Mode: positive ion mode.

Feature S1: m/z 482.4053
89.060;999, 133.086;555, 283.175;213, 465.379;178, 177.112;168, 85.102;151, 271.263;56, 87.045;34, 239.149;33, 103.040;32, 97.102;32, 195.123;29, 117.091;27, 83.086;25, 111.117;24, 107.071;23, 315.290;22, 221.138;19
Ion C25H56NO7+, likely [M+NH4]+ of C25H52O7; structure open. Likely class: Organooxygen compounds. Estimated probability 0.99. Elutes at 11.2 min.
Assigned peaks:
- m/z 85.102 C6H13+
- m/z 283.175 C12H27O7+
- m/z 465.379 C25H53O7+
Structure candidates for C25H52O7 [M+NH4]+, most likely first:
- CCCCCCCCCCCCCOCCOCCOCCOCCOCCOCCO (30%)
- CC(C)CCCCCCCCCCOCCOCCOCCOCCOCCOCCO (9%)
- not listed (61%)

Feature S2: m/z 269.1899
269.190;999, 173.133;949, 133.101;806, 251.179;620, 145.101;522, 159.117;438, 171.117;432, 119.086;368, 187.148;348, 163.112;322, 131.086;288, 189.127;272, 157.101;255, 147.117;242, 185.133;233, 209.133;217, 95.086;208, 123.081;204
Ion formula C19H25O+; adduct and structure open. Estimated probability 1.00. Elutes at 11.2 min.
Assigned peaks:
- m/z 95.086 C7H11+
- m/z 119.086 C9H11+
- m/z 131.086 C10H11+
- m/z 147.117 C11H15+
- m/z 157.101 C12H13+
- m/z 159.117 C12H15+
- m/z 163.112 C11H15O+
- m/z 171.117 C13H15+
- m/z 173.133 C13H17+
- m/z 185.133 C14H17+
- m/z 187.148 C14H19+
- m/z 189.127 C13H17O+
- m/z 209.133 C16H17+
- m/z 251.179 C19H23+
- m/z 269.190 C19H25O+ precursor

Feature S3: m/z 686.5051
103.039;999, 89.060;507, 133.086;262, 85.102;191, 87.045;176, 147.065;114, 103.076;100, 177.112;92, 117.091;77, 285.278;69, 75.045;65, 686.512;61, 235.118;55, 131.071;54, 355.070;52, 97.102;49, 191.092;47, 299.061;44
Ion C34H72NO12+, likely [M+NH4]+ of C34H68O12; structure open. Likely class: Carboxylic acids and derivatives. Estimated probability 0.91. Elutes at 11.2 min.
Assigned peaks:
- m/z 75.045 C3H7O2+
- m/z 85.102 C6H13+
- m/z 87.045 C4H7O2+
- m/z 89.060 C4H9O2+
- m/z 97.102 C7H13+
- m/z 103.039 C4H7O3+
- m/z 103.076 C5H11O2+
- m/z 117.091 C6H13O2+
- m/z 131.071 C6H11O3+
- m/z 147.065 C6H11O4+
- m/z 177.112 C8H17O4+
- m/z 191.092 C8H15O5+
- m/z 235.118 C10H19O6+
- m/z 285.278 C18H37O2+
- m/z 299.061 C9H15O11+
- m/z 686.512 C34H72NO12+ precursor
Structure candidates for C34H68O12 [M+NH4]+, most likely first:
- CCCCCCCCCCCCCCOCCOCCOCCOCCOCCOCCOCCOCCOCCOCC(=O)O (43%)
- not listed (57%)

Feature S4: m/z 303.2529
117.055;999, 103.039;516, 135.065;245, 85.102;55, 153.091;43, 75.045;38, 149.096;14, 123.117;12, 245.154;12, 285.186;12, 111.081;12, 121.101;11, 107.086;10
Ion C17H35O4+, likely [M+H]+ of C17H34O4; structure open. Estimated probability 0.98. Elutes at 11.2 min.
Assigned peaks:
- m/z 85.102 C6H13+
- m/z 103.039 C4H7O3+
- m/z 117.055 C5H9O3+
- m/z 153.091 C9H13O2+

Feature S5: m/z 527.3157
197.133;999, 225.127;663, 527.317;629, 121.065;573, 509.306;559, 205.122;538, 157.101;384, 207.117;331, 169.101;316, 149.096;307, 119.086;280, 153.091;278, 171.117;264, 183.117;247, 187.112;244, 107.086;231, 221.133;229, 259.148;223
Precursor ion composition C35H43O4+; no structure assigned. Elutes at 11.2 min.
Assigned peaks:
- m/z 107.086 C8H11+
- m/z 119.086 C9H11+
- m/z 121.065 C8H9O+
- m/z 153.091 C9H13O2+
- m/z 157.101 C12H13+
- m/z 169.101 C13H13+
- m/z 171.117 C13H15+
- m/z 183.117 C14H15+
- m/z 187.112 C13H15O+
- m/z 197.133 C15H17+
- m/z 205.122 C13H17O2+
- m/z 207.117 C16H15+
- m/z 221.133 C17H17+
- m/z 225.127 C16H17O+
- m/z 259.148 C20H19+
- m/z 509.306 C35H41O3+
- m/z 527.317 C35H43O4+ precursor

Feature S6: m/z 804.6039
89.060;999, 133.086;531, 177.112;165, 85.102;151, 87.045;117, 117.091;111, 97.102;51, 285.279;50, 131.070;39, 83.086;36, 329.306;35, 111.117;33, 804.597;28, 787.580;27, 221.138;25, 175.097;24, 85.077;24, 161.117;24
Ion C40H86NO14+, likely [M+NH4]+ of C40H82O14; structure open. Likely class: Organooxygen compounds. Estimated probability 0.93. Elutes at 11.3 min.
Assigned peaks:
- m/z 85.102 C6H13+
- m/z 87.045 C4H7O2+
- m/z 89.060 C4H9O2+
- m/z 97.102 C7H13+
- m/z 117.091 C6H13O2+
- m/z 177.112 C8H17O4+
- m/z 285.279 C18H37O2+
- m/z 804.597 C40H86NO14+ precursor
Structure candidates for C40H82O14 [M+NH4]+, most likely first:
- CCCCCCCCCCCCCCOCCOCCOCCOCCOCCOCCOCCOCCOCCOCCOCCOCCOCCO (49%)
- not listed (51%)

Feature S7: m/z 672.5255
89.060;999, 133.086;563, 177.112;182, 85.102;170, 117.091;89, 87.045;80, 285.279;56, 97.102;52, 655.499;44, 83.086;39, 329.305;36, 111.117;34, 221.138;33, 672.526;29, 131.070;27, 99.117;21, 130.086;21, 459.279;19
Ion C34H74NO11+, likely [M+NH4]+ of C34H70O11; structure open. Likely class: Organooxygen compounds. Estimated probability 0.98. Elutes at 11.3 min.
Assigned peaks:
- m/z 85.102 C6H13+
- m/z 87.045 C4H7O2+
- m/z 89.060 C4H9O2+
- m/z 97.102 C7H13+
- m/z 117.091 C6H13O2+
- m/z 177.112 C8H17O4+
- m/z 285.279 C18H37O2+
- m/z 655.499 C34H71O11+
- m/z 672.526 C34H74NO11+ precursor
Structure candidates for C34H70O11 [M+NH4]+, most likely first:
- CCCCCCCCCCCCCCOCCOCCOCCOCCOCCOCCOCCOCCOCCOCCO (50%)
- not listed (50%)

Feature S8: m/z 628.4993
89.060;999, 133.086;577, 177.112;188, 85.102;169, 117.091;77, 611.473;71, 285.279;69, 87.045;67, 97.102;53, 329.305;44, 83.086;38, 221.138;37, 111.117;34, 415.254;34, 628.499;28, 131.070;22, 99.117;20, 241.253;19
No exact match. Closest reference: Polidocanol, CCCCCCCCCCCCOCCOCCOCCOCCOCCOCCOCCOCCOCCO ([M+NH4]+ 600.4681), shifted by +28.0313 (+C2H4). So [M+NH4]+ of C32H66O10. Suggests C2H4 more (chain two carbons longer, or two methyls). Elutes at 11.3 min.
Assigned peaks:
- m/z 83.086 C6H11+
- m/z 85.102 C6H13+
- m/z 87.045 C4H7O2+
- m/z 89.060 C4H9O2+
- m/z 97.102 C7H13+
- m/z 99.117 C7H15+
- m/z 111.117 C8H15+
- m/z 117.091 C6H13O2+
- m/z 131.070 C6H11O3+
- m/z 177.112 C8H17O4+
- m/z 221.138 C10H21O5+
- m/z 241.253 C16H33O+
- m/z 285.279 C18H37O2+
- m/z 329.305 C20H41O3+
- m/z 415.254 C18H39O10+
- m/z 611.473 C32H67O10+
- m/z 628.499 C32H70NO10+ precursor

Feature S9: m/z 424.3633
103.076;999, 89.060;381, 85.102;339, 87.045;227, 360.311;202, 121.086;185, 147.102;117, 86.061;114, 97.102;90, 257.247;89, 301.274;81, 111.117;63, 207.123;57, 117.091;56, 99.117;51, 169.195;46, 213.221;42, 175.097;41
Ion formula C22H50NO6+; adduct and structure open. Likely class: Organooxygen compounds. Estimated probability 1.00. Elutes at 11.3 min.
Assigned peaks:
- m/z 85.102 C6H13+
- m/z 87.045 C4H7O2+
- m/z 97.102 C7H13+
- m/z 99.117 C7H15+
- m/z 103.076 C5H11O2+
- m/z 111.117 C8H15+
- m/z 117.091 C6H13O2+
- m/z 147.102 C7H15O3+
- m/z 169.195 C12H25+
- m/z 175.097 C8H15O4+
- m/z 207.123 C9H19O5+
- m/z 213.221 C14H29O+
- m/z 360.311 C20H42NO4+

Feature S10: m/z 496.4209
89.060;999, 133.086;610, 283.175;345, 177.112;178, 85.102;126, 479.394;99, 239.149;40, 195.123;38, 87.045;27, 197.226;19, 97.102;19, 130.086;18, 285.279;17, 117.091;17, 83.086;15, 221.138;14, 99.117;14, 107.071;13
Ion C26H58NO7+, likely [M+NH4]+ of C26H54O7; structure open. Likely class: Organooxygen compounds. Estimated probability 0.91. Elutes at 11.3 min.
Assigned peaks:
- m/z 85.102 C6H13+
- m/z 283.175 C12H27O7+
- m/z 479.394 C26H55O7+
Structure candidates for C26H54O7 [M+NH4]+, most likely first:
- 3,6,9,12,15,18-Hexaoxadotriacontan-1-ol, CCCCCCCCCCCCCCOCCOCCOCCOCCOCCOCCO (30%)
- CCCCCCCCCCCCC(C)OCCOCCOCCOCCOCCOCCO (in silico) (7%)
- not listed (63%)

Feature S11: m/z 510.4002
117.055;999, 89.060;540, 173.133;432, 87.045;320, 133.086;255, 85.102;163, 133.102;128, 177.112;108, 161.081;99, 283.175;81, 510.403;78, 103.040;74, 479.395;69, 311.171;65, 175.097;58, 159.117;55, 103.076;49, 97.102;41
Ion C26H56NO8+, likely [M+NH4]+ of C26H52O8; structure open. Likely class: Carboxylic acids and derivatives. Estimated probability 0.94. Elutes at 11.3 min.
Assigned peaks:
- m/z 85.102 C6H13+
- m/z 87.045 C4H7O2+
- m/z 89.060 C4H9O2+
- m/z 97.102 C7H13+
- m/z 103.040 C4H7O3+
- m/z 103.076 C5H11O2+
- m/z 117.055 C5H9O3+
- m/z 159.117 C12H15+
- m/z 161.081 C7H13O4+
- m/z 173.133 C13H17+
- m/z 175.097 C8H15O4+
- m/z 177.112 C8H17O4+
- m/z 283.175 C12H27O7+
- m/z 311.171 C13H27O8+
- m/z 510.403 C26H56NO8+ precursor
Structure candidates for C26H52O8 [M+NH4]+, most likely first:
- CCCCCCCCCCCCCOCCOCCOCCOCCOCCOCC(=O)OC (52%)
- not listed (48%)

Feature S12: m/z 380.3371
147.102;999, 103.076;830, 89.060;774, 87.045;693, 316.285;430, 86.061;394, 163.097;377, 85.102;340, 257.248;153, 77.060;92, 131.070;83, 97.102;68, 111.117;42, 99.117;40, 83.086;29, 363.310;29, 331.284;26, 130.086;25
Ion formula C20H46NO5+; adduct and structure open. Likely class: Organooxygen compounds. Estimated probability 0.98. Elutes at 11.3 min.
Assigned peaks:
- m/z 77.060 C3H9O2+
- m/z 85.102 C6H13+
- m/z 87.045 C4H7O2+
- m/z 97.102 C7H13+
- m/z 103.076 C5H11O2+
- m/z 111.117 C8H15+
- m/z 131.070 C6H11O3+
- m/z 147.102 C7H15O3+
- m/z 163.097 C7H15O4+
- m/z 316.285 C18H38NO3+

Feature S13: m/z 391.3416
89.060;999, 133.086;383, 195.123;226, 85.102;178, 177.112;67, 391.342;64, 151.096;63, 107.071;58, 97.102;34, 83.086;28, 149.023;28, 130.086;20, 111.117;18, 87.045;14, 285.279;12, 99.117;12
Ion formula C22H47O5+; adduct and structure open. Likely class: Organooxygen compounds. Estimated probability 1.00. Elutes at 11.4 min.
Assigned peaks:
- m/z 85.102 C6H13+
- m/z 107.071 C4H11O3+
- m/z 151.096 C6H15O4+
- m/z 195.123 C8H19O5+
- m/z 391.342 C22H47O5+ precursor

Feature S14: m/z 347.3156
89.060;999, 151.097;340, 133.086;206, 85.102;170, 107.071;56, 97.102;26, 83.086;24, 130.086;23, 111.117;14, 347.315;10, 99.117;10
Ion formula C20H43O4+; adduct and structure open. Likely class: Organooxygen compounds. Estimated probability 1.00. Elutes at 11.4 min.
Assigned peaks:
- m/z 85.102 C6H13+
- m/z 107.071 C4H11O3+
- m/z 151.097 C6H15O4+
- m/z 347.315 C20H43O4+ precursor

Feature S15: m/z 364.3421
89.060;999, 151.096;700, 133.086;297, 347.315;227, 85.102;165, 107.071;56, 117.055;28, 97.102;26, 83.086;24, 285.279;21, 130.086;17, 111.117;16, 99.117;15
Ion C20H46NO4+, likely [M+NH4]+ of C20H42O4; structure open. Likely class: Organooxygen compounds. Estimated probability 0.98. Elutes at 11.4 min.
Assigned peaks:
- m/z 85.102 C6H13+
- m/z 107.071 C4H11O3+
- m/z 151.096 C6H15O4+
- m/z 347.315 C20H43O4+
Structure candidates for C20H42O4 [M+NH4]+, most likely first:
- 2-[2-(2-tetradecoxyethoxy)ethoxy]ethanol, CCCCCCCCCCCCCCOCCOCCOCCO (59%)
- not listed (41%)

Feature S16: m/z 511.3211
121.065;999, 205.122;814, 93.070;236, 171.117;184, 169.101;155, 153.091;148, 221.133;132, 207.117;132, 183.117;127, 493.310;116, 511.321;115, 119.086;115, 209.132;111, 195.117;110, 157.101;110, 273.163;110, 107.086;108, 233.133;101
Best formula C35H42O3 as [M+H]+; not identified further. Elutes at 11.5 min.
Assigned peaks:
- m/z 93.070 C7H9+
- m/z 107.086 C8H11+
- m/z 119.086 C9H11+
- m/z 121.065 C8H9O+
- m/z 153.091 C9H13O2+
- m/z 157.101 C12H13+
- m/z 169.101 C13H13+
- m/z 171.117 C13H15+
- m/z 183.117 C14H15+
- m/z 195.117 C15H15+
- m/z 205.122 C13H17O2+
- m/z 207.117 C16H15+
- m/z 209.132 C16H17+
- m/z 221.133 C17H17+
- m/z 233.133 C18H17+
- m/z 273.163 C21H21+
- m/z 493.310 C35H41O2+
- m/z 511.321 C35H43O3+ precursor

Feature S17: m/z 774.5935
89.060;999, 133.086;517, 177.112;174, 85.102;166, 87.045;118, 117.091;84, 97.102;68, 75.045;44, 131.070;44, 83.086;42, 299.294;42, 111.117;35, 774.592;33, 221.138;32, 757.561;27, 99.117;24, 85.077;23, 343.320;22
Ion C39H84NO13+, likely [M+NH4]+ of C39H80O13; structure open. Likely class: Organooxygen compounds. Estimated probability 0.98. Elutes at 11.5 min.
Assigned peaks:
- m/z 75.045 C3H7O2+
- m/z 83.086 C6H11+
- m/z 85.102 C6H13+
- m/z 87.045 C4H7O2+
- m/z 89.060 C4H9O2+
- m/z 97.102 C7H13+
- m/z 117.091 C6H13O2+
- m/z 131.070 C6H11O3+
- m/z 177.112 C8H17O4+
- m/z 299.294 C19H39O2+
- m/z 774.592 C39H84NO13+ precursor
Structure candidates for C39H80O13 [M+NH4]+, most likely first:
- CCCCCCCCCCCCCCCOCCOCCOCCOCCOCCOCCOCCOCCOCCOCCOCCOCCO (49%)
- not listed (51%)

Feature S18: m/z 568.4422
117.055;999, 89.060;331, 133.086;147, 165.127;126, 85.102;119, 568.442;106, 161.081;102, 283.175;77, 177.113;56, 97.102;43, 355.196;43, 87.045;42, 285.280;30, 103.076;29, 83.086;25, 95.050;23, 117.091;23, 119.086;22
Ion C29H62NO9+, likely [M+NH4]+ of C29H58O9; structure open. Likely class: Carboxylic acids and derivatives. Estimated probability 0.96. Elutes at 11.5 min.
Assigned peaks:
- m/z 85.102 C6H13+
- m/z 87.045 C4H7O2+
- m/z 89.060 C4H9O2+
- m/z 97.102 C7H13+
- m/z 117.055 C5H9O3+
- m/z 161.081 C7H13O4+
- m/z 165.127 C11H17O+
- m/z 177.113 C8H17O4+
- m/z 283.175 C12H27O7+
- m/z 355.196 C15H31O9+
- m/z 568.442 C29H62NO9+ precursor
Structure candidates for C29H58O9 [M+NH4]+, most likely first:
- CCCCCCCCCCCCCCOCCOCCOCCOCCOCCOCCOCC(=O)OC (in silico) (21%)
- not listed (79%)

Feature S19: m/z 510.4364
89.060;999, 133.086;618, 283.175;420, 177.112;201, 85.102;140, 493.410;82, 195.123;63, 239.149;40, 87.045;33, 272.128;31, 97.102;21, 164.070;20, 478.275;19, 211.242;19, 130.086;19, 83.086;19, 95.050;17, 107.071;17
Ion C27H60NO7+, likely [M+NH4]+ of C27H56O7; structure open. Likely class: Organooxygen compounds. Estimated probability 0.97. Elutes at 11.5 min.
Assigned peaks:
- m/z 85.102 C6H13+
- m/z 195.123 C8H19O5+
- m/z 239.149 C10H23O6+
- m/z 283.175 C12H27O7+
- m/z 493.410 C27H57O7+
Structure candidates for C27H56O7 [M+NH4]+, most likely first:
- CCCCCCCCCCCCCCCOCCOCCOCCOCCOCCOCCO (50%)
- not listed (50%)

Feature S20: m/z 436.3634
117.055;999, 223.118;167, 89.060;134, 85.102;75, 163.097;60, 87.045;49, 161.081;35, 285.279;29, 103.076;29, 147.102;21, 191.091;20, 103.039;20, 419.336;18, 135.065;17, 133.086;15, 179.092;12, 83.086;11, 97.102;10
Ion C23H50NO6+, likely [M+NH4]+ of C23H46O6; structure open. Estimated probability 0.99. Elutes at 11.6 min.
Assigned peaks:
- m/z 85.102 C6H13+
- m/z 87.045 C4H7O2+
- m/z 117.055 C5H9O3+
- m/z 163.097 C7H15O4+
- m/z 223.118 C9H19O6+
Structure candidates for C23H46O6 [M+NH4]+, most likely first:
- CCCCCCCCCCCCCCOCCOCCOCCOCC(=O)OC (in silico) (20%)
- not listed (80%)

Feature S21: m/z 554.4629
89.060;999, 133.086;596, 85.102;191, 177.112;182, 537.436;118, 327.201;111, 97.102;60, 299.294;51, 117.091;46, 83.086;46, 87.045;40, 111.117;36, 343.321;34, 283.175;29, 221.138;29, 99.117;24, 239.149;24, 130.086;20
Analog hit: Polidocanol | CCCCCCCCCCCCOCCOCCOCCOCCOCCOCCOCCOCCOCCO | [M+NH4]+ | delta -46.0055 | -CH2O2. So [M+NH4]+ of C29H60O8. The scaffold is a hypothesis. Elutes at 11.6 min.
Assigned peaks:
- m/z 83.086 C6H11+
- m/z 85.102 C6H13+
- m/z 87.045 C4H7O2+
- m/z 97.102 C7H13+
- m/z 99.117 C7H15+
- m/z 111.117 C8H15+
- m/z 117.091 C6H13O2+
- m/z 239.149 C10H23O6+
- m/z 283.175 C12H27O7+
- m/z 327.201 C14H31O8+
- m/z 537.436 C29H61O8+

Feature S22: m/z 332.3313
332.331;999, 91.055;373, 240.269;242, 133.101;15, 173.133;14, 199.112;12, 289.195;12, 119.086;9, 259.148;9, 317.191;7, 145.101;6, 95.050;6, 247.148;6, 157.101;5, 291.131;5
Ion formula C23H42N+; adduct and structure open. Likely class: Benzene and substituted derivatives. Estimated probability 1.00. Elutes at 11.7 min.
Assigned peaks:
- m/z 91.055 C7H7+
- m/z 240.269 C16H34N+
- m/z 332.331 C23H42N+ precursor

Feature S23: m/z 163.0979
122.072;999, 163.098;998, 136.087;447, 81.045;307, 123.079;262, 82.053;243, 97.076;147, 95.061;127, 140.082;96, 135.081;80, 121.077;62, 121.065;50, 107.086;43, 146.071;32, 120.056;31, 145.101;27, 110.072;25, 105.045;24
Ion formula C8H11N4+; adduct and structure open. Estimated probability 1.00. Elutes at 11.7 min.
Assigned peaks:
- m/z 81.045 C4H5N2+
- m/z 95.061 C5H7N2+
- m/z 97.076 C5H9N2+
- m/z 121.077 C7H9N2+
- m/z 122.072 C6H8N3+
- m/z 136.087 C7H10N3+
- m/z 163.098 C8H11N4+ precursor

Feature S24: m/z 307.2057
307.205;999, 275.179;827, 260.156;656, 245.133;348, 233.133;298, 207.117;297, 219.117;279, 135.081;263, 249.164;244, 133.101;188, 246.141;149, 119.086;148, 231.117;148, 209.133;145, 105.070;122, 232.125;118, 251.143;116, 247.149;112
Best ion formula, uncertain: C22H27O+. Estimated probability 0.75. Elutes at 11.8 min.
Assigned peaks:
- m/z 105.070 C8H9+
- m/z 119.086 C9H11+
- m/z 207.117 C16H15+
- m/z 209.133 C16H17+
- m/z 219.117 C17H15+
- m/z 232.125 C18H16+•
- m/z 233.133 C18H17+
- m/z 245.133 C19H17+
- m/z 246.141 C19H18+•
- m/z 247.149 C19H19+
- m/z 249.164 C19H21+
- m/z 251.143 C18H19O+
- m/z 260.156 C20H20+•
- m/z 275.179 C21H23+
- m/z 307.205 C22H27O+ precursor

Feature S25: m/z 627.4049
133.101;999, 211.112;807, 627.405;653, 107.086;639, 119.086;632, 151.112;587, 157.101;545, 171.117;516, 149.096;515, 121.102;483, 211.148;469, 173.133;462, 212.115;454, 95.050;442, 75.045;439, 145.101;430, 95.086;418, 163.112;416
Formula only (level 4): C41H54O5, [M+H]+. Elutes at 11.8 min.
Assigned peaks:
- m/z 75.045 C3H7O2+
- m/z 95.050 C6H7O+
- m/z 95.086 C7H11+
- m/z 107.086 C8H11+
- m/z 119.086 C9H11+
- m/z 151.112 C10H15O+
- m/z 157.101 C12H13+
- m/z 163.112 C11H15O+
- m/z 171.117 C13H15+
- m/z 173.133 C13H17+
- m/z 211.112 C15H15O+
- m/z 211.148 C16H19+
- m/z 627.405 C41H55O5+ precursor

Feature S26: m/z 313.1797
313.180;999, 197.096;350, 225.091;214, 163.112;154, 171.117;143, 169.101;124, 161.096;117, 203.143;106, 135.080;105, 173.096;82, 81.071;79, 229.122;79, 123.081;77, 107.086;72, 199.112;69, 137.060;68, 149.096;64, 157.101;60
Ion formula C20H25O3+; adduct and structure open. Estimated probability 1.00. Elutes at 12.0 min.
Assigned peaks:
- m/z 81.071 C6H9+
- m/z 107.086 C8H11+
- m/z 137.060 C8H9O2+
- m/z 157.101 C12H13+
- m/z 161.096 C11H13O+
- m/z 163.112 C11H15O+
- m/z 169.101 C13H13+
- m/z 171.117 C13H15+
- m/z 173.096 C12H13O+
- m/z 197.096 C14H13O+
- m/z 199.112 C14H15O+
- m/z 203.143 C14H19O+
- m/z 225.091 C15H13O2+
- m/z 229.122 C15H17O2+
- m/z 313.180 C20H25O3+ precursor

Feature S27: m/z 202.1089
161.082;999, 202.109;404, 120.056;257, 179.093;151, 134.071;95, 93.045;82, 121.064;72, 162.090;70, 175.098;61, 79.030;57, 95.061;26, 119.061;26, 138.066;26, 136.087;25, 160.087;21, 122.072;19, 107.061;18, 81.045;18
Ion formula C10H12N5+; adduct and structure open. Estimated probability 0.99. Elutes at 12.1 min.
Assigned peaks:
- m/z 79.030 C4H3N2+
- m/z 93.045 C5H5N2+
- m/z 120.056 C6H6N3+
- m/z 134.071 C7H8N3+
- m/z 161.082 C8H9N4+
- m/z 175.098 C9H11N4+
- m/z 202.109 C10H12N5+ precursor

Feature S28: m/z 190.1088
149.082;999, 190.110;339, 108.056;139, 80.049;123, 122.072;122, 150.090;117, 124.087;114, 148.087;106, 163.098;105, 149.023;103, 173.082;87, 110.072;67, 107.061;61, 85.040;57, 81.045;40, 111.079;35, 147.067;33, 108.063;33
Ion formula C9H12N5+; adduct and structure open. Estimated probability 0.99. Elutes at 12.2 min.
Assigned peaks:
- m/z 80.049 C5H6N+
- m/z 81.045 C4H5N2+
- m/z 107.061 C6H7N2+
- m/z 108.056 C5H6N3+
- m/z 110.072 C5H8N3+
- m/z 122.072 C6H8N3+
- m/z 124.087 C6H10N3+
- m/z 148.087 C8H10N3+
- m/z 149.082 C7H9N4+
- m/z 150.090 C7H10N4+•
- m/z 163.098 C8H11N4+
- m/z 173.082 C9H9N4+
- m/z 190.110 C9H12N5+ precursor

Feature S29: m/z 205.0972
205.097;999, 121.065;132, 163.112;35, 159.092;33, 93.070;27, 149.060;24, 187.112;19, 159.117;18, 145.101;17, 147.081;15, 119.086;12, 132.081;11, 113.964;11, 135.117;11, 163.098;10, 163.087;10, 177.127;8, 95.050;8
Ion formula C11H13N2O2+; adduct and structure open. Estimated probability 1.00. Elutes at 12.5 min.
Assigned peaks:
- m/z 93.070 C7H9+
- m/z 95.050 C6H7O+
- m/z 119.086 C9H11+
- m/z 121.065 C8H9O+
- m/z 132.081 C9H10N+
- m/z 147.081 C10H11O+
- m/z 149.060 C9H9O2+
- m/z 159.092 C10H11N2+
- m/z 163.087 C9H11N2O+
- m/z 205.097 C11H13N2O2+ precursor

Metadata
Organism listed for the study: Bacillariophyta
Mass spectrometer: Q Exactive
Study design: The design appears to include several culture groups (coded 1, 2 and C) with blanks and a pooled QC.
Preparation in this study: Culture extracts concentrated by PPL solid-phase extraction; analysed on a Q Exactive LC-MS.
Extract: PPL solid-phase extraction
Data set: Non-targeted metabolomics of diatom culture extracts
MassIVE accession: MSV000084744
